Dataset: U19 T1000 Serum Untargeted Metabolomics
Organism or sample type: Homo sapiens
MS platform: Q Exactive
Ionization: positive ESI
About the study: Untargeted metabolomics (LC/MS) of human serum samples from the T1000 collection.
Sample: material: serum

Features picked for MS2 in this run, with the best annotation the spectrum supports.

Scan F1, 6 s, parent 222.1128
58.0657:56 (C3H8N+);
91.0543:18 (C7H7+);
93.0700:11 (C7H9+);
113.9640:11;
119.0494:63 (C8H7O+);
121.0651:8 (C8H9O+);
135.0444:18 (C8H7O2+);
141.9590:10;
155.9749:9;
163.0390:14 (C9H7O3+);
165.0548:12 (C9H9O3+);
178.1230:52 (C11H16NO+);
200.9731:8;
222.1127:100 (C12H16NO3+ precursor)
Result: Composition C12H16NO3+; not identified further. (p = 1.00)

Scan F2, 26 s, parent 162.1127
58.0656:4 (C3H8N+);
60.0813:13 (C3H10N+);
73.0109:3;
84.0809:4 (C5H10N+);
84.9599:23;
85.0286:6 (C4H5O2+);
102.0916:5 (C5H12NO+);
102.9705:4;
103.0391:23 (C4H7O3+);
105.0337:12;
125.9868:3;
128.9514:2;
145.0322:7;
162.1127:100 (C7H16NO3+ precursor)
Result: Composition C7H16NO3+; not identified further. (p = 1.00)

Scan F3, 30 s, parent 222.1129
58.0657:50 (C3H8N+);
61.0401:14;
91.0544:18 (C7H7+);
93.0700:7 (C7H9+);
119.0495:61 (C8H7O+);
121.0652:8 (C8H9O+);
135.0443:11 (C8H7O2+);
155.9749:9;
163.0392:13 (C9H7O3+);
164.9207:7;
165.0550:11 (C9H9O3+);
178.1231:57 (C11H16NO+);
179.1267:7;
222.1129:100 (C12H16NO3+ precursor)
Result: Composition C12H16NO3+; not identified further. (p = 1.00)
